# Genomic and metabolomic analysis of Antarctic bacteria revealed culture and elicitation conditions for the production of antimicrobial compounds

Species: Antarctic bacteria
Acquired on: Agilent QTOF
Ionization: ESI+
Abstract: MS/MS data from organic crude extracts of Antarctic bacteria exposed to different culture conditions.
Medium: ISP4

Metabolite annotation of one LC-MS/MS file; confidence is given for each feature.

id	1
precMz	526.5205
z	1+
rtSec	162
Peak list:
[55.0554,3%]
[57.0698,100%] C4H9+
[58.0714,7%]
[67.0541,8%] C5H7+
[69.0699,7%] C5H9+
[70.0651,57%]
[71.0857,24%] C5H11+
[72.0860,4%]
[73.0278,4%]
[79.0512,2%]
[81.0690,4%]
[83.0872,4%]
[85.1002,4%]
[88.0741,30%]
[95.0814,5%]
[97.0991,3%]
[102.0913,10%]
[106.0832,5%]
[109.0989,2%]
[145.1034,2%]
[283.2643,3%]
[484.7224,2%]
-> The ion is C33H68NO3+. (p = 0.96)

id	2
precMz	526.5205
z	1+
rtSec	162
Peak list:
[55.0540,5%] C4H7+
[56.0505,4%]
[57.0695,100%] C4H9+
[58.0711,4%]
[67.0532,4%]
[69.0695,7%] C5H9+
[70.0638,39%]
[71.0850,28%] C5H11+
[72.0882,3%]
[73.0262,5%]
[81.0680,5%] C6H9+
[83.0842,6%] C6H11+
[85.1008,6%] C6H13+
[88.0745,23%]
[91.0538,3%]
[95.0838,5%] C7H11+
[102.0874,8%]
[106.0846,5%]
[109.0985,3%]
[283.2596,3%]
-> The ion is C33H68NO3+. (p = 0.96)

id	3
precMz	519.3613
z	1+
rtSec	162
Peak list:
[57.0703,2%]
[63.0226,2%]
[91.0537,5%]
[105.0673,3%]
[106.0650,10%]
[117.0553,8%]
[118.0632,28%] C8H8N+
[119.0650,4%]
[129.0685,3%]
[130.0644,3%]
[131.0708,6%] C4H8FN4+
[132.0806,62%]
[133.0838,3%]
[134.0968,6%]
[144.0806,16%]
[145.0875,16%] C5H10FN4+
[146.0953,5%] C10H12N+
[158.0977,11%] C8H13FNO+
[159.1040,22%] C6H12FN4+
[171.1030,2%]
[174.1269,100%]
[175.1281,14%]
-> C28H45F2N6O+ fits the precursor and fragments; [M+H]+ of C28H44F2N6O. Structure not assigned.

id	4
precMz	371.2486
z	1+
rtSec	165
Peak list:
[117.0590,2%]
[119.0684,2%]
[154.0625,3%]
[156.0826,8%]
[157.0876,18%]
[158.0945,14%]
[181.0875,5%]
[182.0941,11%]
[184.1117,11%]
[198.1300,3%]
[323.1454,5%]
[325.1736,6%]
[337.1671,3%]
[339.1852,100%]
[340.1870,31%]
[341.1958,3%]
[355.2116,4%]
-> No confident match or formula.

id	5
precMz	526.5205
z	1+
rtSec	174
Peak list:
[55.0534,9%] C4H7+
[57.0700,100%] C4H9+
[58.0729,4%]
[67.0543,5%] C5H7+
[69.0699,5%] C5H9+
[70.0650,39%]
[71.0847,19%] C5H11+
[72.0883,2%]
[79.0527,2%]
[81.0709,4%]
[85.0996,10%] C6H13+
[88.0755,21%]
[95.0833,4%]
[102.0907,5%]
[106.0858,3%]
-> The ion is C33H68NO3+. (p = 0.96)

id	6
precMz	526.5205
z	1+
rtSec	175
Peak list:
[55.0544,8%] C4H7+
[56.0520,2%]
[57.0704,100%] C4H9+
[58.0730,5%]
[67.0535,4%]
[69.0710,2%]
[70.0655,35%]
[71.0853,28%] C5H11+
[72.0797,2%]
[73.0273,2%]
[81.0712,3%]
[85.1026,4%]
[88.0764,18%]
[89.0789,3%]
[95.0864,4%] C7H11+
[97.0978,4%]
[102.0901,5%]
[106.0858,4%]
[283.2690,5%]
-> The ion is C33H68NO3+. (p = 0.96)

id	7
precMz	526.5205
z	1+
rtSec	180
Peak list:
[55.0537,24%] C4H7+
[57.0701,100%] C4H9+
[58.0737,7%]
[67.0544,14%] C5H7+
[69.0696,7%] C5H9+
[70.0647,47%]
[71.0662,4%]
[71.0857,32%] C5H11+
[73.0288,7%] C3H5O2+
[85.0998,8%] C6H13+
[87.0420,4%]
[88.0757,39%]
[95.0843,4%]
[96.0874,4%]
[102.0904,8%]
[106.0840,5%]
[107.0897,2%]
[109.0991,3%]
[283.2569,3%]
[284.2663,3%]
-> The ion is C33H68NO3+. (p = 0.96)

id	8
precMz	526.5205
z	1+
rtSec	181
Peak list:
[55.0533,10%] C4H7+
[56.0495,2%]
[57.0699,100%] C4H9+
[58.0694,7%]
[67.0525,5%] C5H7+
[68.0487,2%]
[69.0684,6%] C5H9+
[70.0646,36%]
[71.0855,22%] C5H11+
[73.0286,3%]
[85.1001,10%] C6H13+
[88.0743,29%]
[95.0845,6%] C7H11+
[102.0902,6%]
[106.0852,4%]
-> The ion is C33H68NO3+. (p = 0.96)

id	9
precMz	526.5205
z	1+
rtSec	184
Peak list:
[55.0534,7%] C4H7+
[57.0333,2%]
[57.0697,100%] C4H9+
[58.0720,8%]
[67.0533,10%] C5H7+
[68.0480,2%]
[69.0691,13%] C5H9+
[70.0650,40%]
[71.0851,18%] C5H11+
[73.0295,5%] C3H5O2+
[81.0681,3%]
[83.0842,3%]
[85.1013,3%]
[88.0754,19%]
[89.0772,5%]
[95.0826,3%]
[106.0868,5%]
[109.1164,3%]
[111.1158,2%]
[142.1210,2%]
[233.8850,5%]
[474.4679,5%] C32H60NO+ (loss of CH8O2)
-> The ion is C33H68NO3+. (p = 0.96)

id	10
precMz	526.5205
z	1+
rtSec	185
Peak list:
[55.0537,14%] C4H7+
[57.0704,100%] C4H9+
[58.0645,7%]
[67.0550,7%] C5H7+
[69.0710,17%] C5H9+
[70.0641,49%]
[71.0859,30%] C5H11+
[73.0265,8%] C3H5O2+
[81.0706,6%] C6H9+
[82.0620,3%]
[85.1009,5%] C6H13+
[86.0930,4%]
[88.0750,15%]
[95.0838,8%] C7H11+
[96.0858,4%]
[97.0978,4%]
[102.0656,6%]
[102.0923,10%]
[106.0879,5%]
[118.0702,3%]
[283.2637,4%]
[368.1371,4%]
-> The ion is C33H68NO3+. (p = 0.96)

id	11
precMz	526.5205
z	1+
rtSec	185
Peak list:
[55.0542,13%] C4H7+
[57.0339,8%] C3H5O+
[57.0700,100%] C4H9+
[58.0643,11%]
[59.0678,3%]
[65.0392,4%]
[67.0536,4%] C5H7+
[68.0568,2%]
[69.0705,10%] C5H9+
[70.0649,46%]
[71.0703,3%]
[71.0855,17%] C5H11+
[73.0277,7%] C3H5O2+
[74.0605,3%]
[83.0828,8%]
[85.1015,8%] C6H13+
[88.0741,39%]
[95.0862,3%]
[97.0996,4%]
[102.0926,11%]
[109.0985,5%]
[283.2628,9%] C18H35O2+
-> The ion is C33H68NO3+. (p = 0.96)

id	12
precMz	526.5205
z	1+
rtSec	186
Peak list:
[55.0541,18%] C4H7+
[57.0696,100%] C4H9+
[58.0693,8%]
[68.0475,6%]
[69.0702,5%] C5H9+
[70.0648,41%]
[71.0469,2%]
[71.0851,34%] C5H11+
[73.0310,3%]
[81.0686,7%] C6H9+
[85.1001,8%] C6H13+
[88.0757,28%]
[95.0829,6%]
[102.0900,8%]
[283.2589,3%]
-> The ion is C33H68NO3+. (p = 0.96)

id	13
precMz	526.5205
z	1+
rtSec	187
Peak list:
[55.0533,7%] C4H7+
[57.0700,100%] C4H9+
[58.0723,4%]
[69.0692,4%] C5H9+
[70.0647,37%]
[71.0680,3%]
[71.0850,19%] C5H11+
[83.0479,2%]
[85.1008,13%] C6H13+
[87.1093,4%]
[88.0749,13%]
[95.0841,6%] C7H11+
[144.0829,3%]
[283.2567,3%]
[357.1636,3%]
-> The ion is C33H68NO3+. (p = 0.96)

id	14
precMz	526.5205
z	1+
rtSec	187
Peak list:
[55.0542,5%] C4H7+
[56.0560,4%]
[57.0698,100%] C4H9+
[58.0662,3%]
[58.0739,3%]
[67.0540,12%] C5H7+
[69.0716,3%]
[70.0648,49%]
[71.0850,40%] C5H11+
[73.0263,5%]
[74.0610,4%]
[81.0708,8%] C6H9+
[82.0714,5%]
[83.0866,7%] C6H11+
[84.0797,4%]
[85.1023,6%] C6H13+
[88.0753,41%]
[95.0829,4%]
[100.0757,4%]
[102.0899,10%]
[109.0989,4%]
[125.0931,3%]
-> The ion is C33H68NO3+. (p = 0.96)

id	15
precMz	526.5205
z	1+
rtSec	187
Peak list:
[55.0422,5%]
[55.0535,11%] C4H7+
[57.0700,100%] C4H9+
[58.0751,7%]
[59.0673,3%]
[67.0551,8%] C5H7+
[69.0679,5%]
[70.0646,52%]
[71.0853,40%] C5H11+
[73.0275,4%] C3H5O2+
[83.0855,4%] C6H11+
[85.0999,9%] C6H13+
[87.0435,5%] C4H7O2+
[88.0742,27%]
[89.0765,6%]
[95.0839,11%] C7H11+
[102.0902,6%]
[106.0862,8%]
[212.1521,3%]
[270.2832,4%]
[283.2622,3%]
[288.2801,3%]
-> The ion is C33H68NO3+. (p = 0.96)

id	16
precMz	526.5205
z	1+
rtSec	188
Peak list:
[53.0377,4%]
[55.0541,8%] C4H7+
[56.0479,2%]
[57.0699,100%] C4H9+
[58.0635,6%]
[58.0734,6%]
[67.0538,6%] C5H7+
[69.0683,6%] C5H9+
[70.0643,25%]
[71.0849,23%] C5H11+
[81.0689,6%] C6H9+
[83.0828,3%]
[84.0807,3%]
[85.1014,6%] C6H13+
[88.0745,29%]
[89.0770,5%]
[95.0857,8%] C7H11+
[102.0914,4%]
[103.0941,2%]
[240.0638,2%]
[283.2668,3%]
-> The ion is C33H68NO3+. (p = 0.96)

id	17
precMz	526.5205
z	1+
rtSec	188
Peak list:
[55.0539,13%] C4H7+
[57.0699,100%] C4H9+
[69.0702,7%] C5H9+
[70.0644,29%]
[71.0841,36%] C5H11+
[72.0862,3%]
[73.0261,10%]
[81.0685,6%] C6H9+
[83.0740,5%]
[83.0848,6%] C6H11+
[84.0819,3%]
[85.1008,7%] C6H13+
[88.0755,30%]
[89.0783,11%]
[97.0989,6%]
[102.0919,3%]
[106.0857,3%]
[208.1813,2%]
[482.4095,3%]
[504.8013,3%]
-> The ion is C33H68NO3+. (p = 0.96)

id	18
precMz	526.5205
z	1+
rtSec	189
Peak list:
[55.0171,3%]
[55.0550,14%] C4H7+
[57.0704,100%] C4H9+
[58.0643,17%]
[60.0408,2%]
[62.0611,3%]
[67.0533,4%] C5H7+
[69.0699,8%] C5H9+
[70.0658,35%]
[71.0701,7%]
[71.0850,39%] C5H11+
[73.0255,6%]
[81.0694,8%] C6H9+
[83.0857,3%]
[85.0980,11%]
[88.0753,43%]
[95.0860,4%]
[102.0922,6%]
[106.0858,3%]
[200.1438,2%]
[283.2664,3%]
[470.3288,3%]
-> The ion is C33H68NO3+. (p = 0.96)

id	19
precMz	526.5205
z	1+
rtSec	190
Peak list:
[55.0539,16%] C4H7+
[57.0340,4%] C3H5O+
[57.0695,100%] C4H9+
[58.0645,11%]
[58.0739,8%]
[62.0617,4%]
[67.0544,8%] C5H7+
[68.0485,4%]
[70.0655,55%]
[71.0849,39%] C5H11+
[72.0888,10%]
[73.0281,5%] C3H5O2+
[74.0276,4%]
[81.0697,4%] C6H9+
[85.0986,10%]
[88.0745,39%]
[89.0718,8%]
[95.0839,16%] C7H11+
[96.0833,3%]
[102.0904,6%]
[106.0861,7%]
[123.1168,3%]
-> The ion is C33H68NO3+. (p = 0.96)

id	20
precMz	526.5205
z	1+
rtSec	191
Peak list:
[55.0537,22%] C4H7+
[57.0329,8%] C3H5O+
[57.0695,100%] C4H9+
[58.0727,24%]
[67.0538,5%] C5H7+
[69.0701,7%] C5H9+
[70.0643,34%]
[71.0672,10%]
[71.0841,25%] C5H11+
[73.0274,7%] C3H5O2+
[81.0664,6%]
[83.0865,6%] C6H11+
[85.1015,4%] C6H13+
[88.0750,30%]
[95.0837,7%] C7H11+
[102.0937,6%]
[255.2321,3%]
[256.2392,4%]
[273.1310,3%]
[283.2575,10%]
[380.7993,3%]
[399.1422,3%]
-> The ion is C33H68NO3+. (p = 0.96)

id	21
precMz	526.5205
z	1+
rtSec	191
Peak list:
[55.0542,9%] C4H7+
[56.0593,3%]
[57.0702,100%] C4H9+
[58.0729,8%]
[69.0703,4%]
[70.0656,35%]
[71.0654,5%]
[71.0854,16%] C5H11+
[72.0900,5%]
[73.0284,3%]
[81.0722,3%]
[85.1031,8%]
[88.0757,32%]
[89.0806,5%]
[93.0680,5%] C7H9+
[95.0854,6%] C7H11+
[102.0904,12%]
[122.1024,3%]
[207.0947,3%]
[213.0936,2%]
[225.0860,3%]
[244.2586,2%]
-> The ion is C33H68NO3+. (p = 0.96)

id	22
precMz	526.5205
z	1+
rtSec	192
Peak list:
[55.0546,13%] C4H7+
[57.0701,100%] C4H9+
[58.0652,6%]
[58.0722,5%]
[67.0542,4%] C5H7+
[70.0657,59%]
[71.0691,4%]
[71.0846,16%] C5H11+
[73.0282,7%] C3H5O2+
[81.0698,3%]
[83.0859,8%] C6H11+
[85.1016,10%] C6H13+
[88.0754,36%]
[89.0759,7%]
[90.0702,5%]
[95.0879,4%]
[102.0903,8%]
[106.0856,3%]
[107.0855,4%]
[283.2610,4%]
[290.2947,3%]
[310.1398,3%]
-> The ion is C33H68NO3+. (p = 0.96)

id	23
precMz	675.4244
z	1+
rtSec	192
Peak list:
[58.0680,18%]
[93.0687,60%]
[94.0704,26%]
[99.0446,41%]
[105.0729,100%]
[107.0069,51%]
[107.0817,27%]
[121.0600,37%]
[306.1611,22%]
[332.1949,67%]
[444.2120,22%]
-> No confident match or formula.

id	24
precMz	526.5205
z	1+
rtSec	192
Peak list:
[55.0533,15%] C4H7+
[57.0700,100%] C4H9+
[58.0730,8%]
[67.0532,11%] C5H7+
[70.0645,30%]
[71.0851,30%] C5H11+
[73.0284,5%] C3H5O2+
[81.0712,7%] C6H9+
[83.0856,2%]
[85.1008,15%] C6H13+
[86.1069,4%]
[88.0754,28%]
[89.0756,3%]
[89.0841,3%]
[95.0842,3%]
[97.0993,3%]
[102.0893,17%]
[104.0690,4%]
[176.1364,4%]
[270.2810,3%]
[373.2526,2%]
[377.8286,5%]
-> The ion is C33H68NO3+. (p = 0.96)

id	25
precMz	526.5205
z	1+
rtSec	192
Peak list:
[55.0525,8%] C4H7+
[57.0698,100%] C4H9+
[58.0666,6%]
[67.0518,5%]
[69.0680,11%] C5H9+
[70.0645,31%]
[71.0852,15%] C5H11+
[72.0794,3%]
[72.0893,4%]
[81.0694,10%] C6H9+
[85.1002,7%] C6H13+
[86.0948,5%]
[88.0747,31%]
[95.0835,5%]
[102.0917,4%]
[106.0837,4%]
[130.0608,4%]
[210.2180,3%]
[234.1126,4%]
[283.2575,6%]
[284.2550,3%]
[326.2528,3%]
-> The ion is C33H68NO3+. (p = 0.96)
